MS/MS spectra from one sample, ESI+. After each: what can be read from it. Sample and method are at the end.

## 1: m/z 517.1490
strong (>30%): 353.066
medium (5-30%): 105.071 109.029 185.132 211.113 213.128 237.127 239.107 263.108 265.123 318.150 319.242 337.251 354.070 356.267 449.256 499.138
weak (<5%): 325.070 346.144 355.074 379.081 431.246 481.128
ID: Likely formula C29H24O9 ([M+H]+, ion C29H25O9+). Retention 11.6 min.
Peak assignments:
105.071: C8H9+
109.029: C6H5O2+
185.132: C14H17+
211.113: C15H15O+
213.128: C15H17O+
237.127: C17H17O+
239.107: C16H15O2+
263.108: C18H15O2+
265.123: C18H17O2+
325.070: C18H13O6+ loss of C11H12O3
353.066: C19H13O7+ loss of C10H12O2
379.081: C21H15O7+ loss of C8H10O2
481.128: C29H21O7+ loss of 2 H2O
499.138: C29H23O8+ loss of H2O

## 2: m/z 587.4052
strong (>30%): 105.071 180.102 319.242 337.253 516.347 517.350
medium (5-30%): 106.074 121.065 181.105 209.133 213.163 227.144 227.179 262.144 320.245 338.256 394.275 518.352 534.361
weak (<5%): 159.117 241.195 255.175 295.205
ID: Likely formula C34H51NO6 ([M+NH4]+, ion C34H55N2O6+). Class: Steroids and steroid derivatives. Retention 11.6 min.
Peak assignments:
105.071: C8H9+
121.065: C8H9O+
159.117: C12H15+
180.102: C10H14NO2+
209.133: C16H17+
213.163: C16H21+
227.144: C16H19O+
227.179: C17H23+
241.195: C18H25+
255.175: C18H23O+
262.144: C15H20NO3+
295.205: C21H27O+
319.242: C24H31+
337.253: C24H33O+
394.275: C26H36NO2+ loss of C8H19NO4
516.347: C34H46NO3+ loss of H9NO3
534.361: C34H48NO4+ loss of 2 H2O + NH3
Candidates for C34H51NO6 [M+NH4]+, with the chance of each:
0.06 COC(=O)C(Cc1ccccc1)NC(=O)CCC(C)C1CCC2C3C(O)CC4CC(O)CCC4(C)C3CC(O)C12C
0.05 CC(CCC(=O)NCC(=O)OCCc1ccccc1)C1CCC2C3C(O)CC4CC(O)CCC4(C)C3CC(O)C12C (in silico)
0.89 something else

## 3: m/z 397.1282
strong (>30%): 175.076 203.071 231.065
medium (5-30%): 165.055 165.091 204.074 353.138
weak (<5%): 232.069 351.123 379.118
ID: The ion is C22H21O7+. Retention 11.6 min.
Peak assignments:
165.055: C9H9O3+
165.091: C10H13O2+
175.076: C11H11O2+
203.071: C12H11O3+ loss of C10H10O4
231.065: C13H11O4+ loss of C9H10O3
351.123: C21H19O5+ loss of CH2O2
353.138: C21H21O5+ loss of CO2
379.118: C22H19O6+ loss of H2O

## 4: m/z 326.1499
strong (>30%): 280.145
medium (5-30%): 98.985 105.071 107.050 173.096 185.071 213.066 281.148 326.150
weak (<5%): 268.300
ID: Likely formula C18H19N3O3 ([M+H]+, ion C18H20N3O3+). Retention 11.6 min.
Peak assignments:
105.071: C8H9+
107.050: C7H7O+
173.096: C12H13O+ loss of C6H7N3O2
185.071: C11H9N2O+ loss of C7H11NO2
213.066: C12H9N2O2+ loss of C6H11NO
280.145: C17H18N3O+ loss of CH2O2
326.150: C18H20N3O3+ precursor
Candidates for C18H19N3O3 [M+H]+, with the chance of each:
0.31 CCC(C)C(NC(=O)c1cc2c(cn1)[nH]c1ccccc12)C(=O)O
0.69 something else

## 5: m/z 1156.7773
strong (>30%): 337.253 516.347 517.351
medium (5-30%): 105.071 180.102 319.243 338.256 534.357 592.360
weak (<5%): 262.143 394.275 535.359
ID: Likely formula C34H51NO6 ([2M+NH4]+, ion C68H106N3O12+). Class: Steroids and steroid derivatives. This ion alone may not settle the call. Retention 11.6 min.
Peak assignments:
105.071: C8H9+
180.102: C10H14NO2+
262.143: C15H20NO3+
319.243: C24H31+
337.253: C24H33O+
394.275: C26H36NO2+

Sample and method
Organism: Fusarium fujikuroi
Mass spectrometer: Q Exactive
Material: culture extract
Medium: low-nitrogen ICI medium (6 mM NH4NO3)
Treatment: unconditioned medium control
Project: Fusarium
Repository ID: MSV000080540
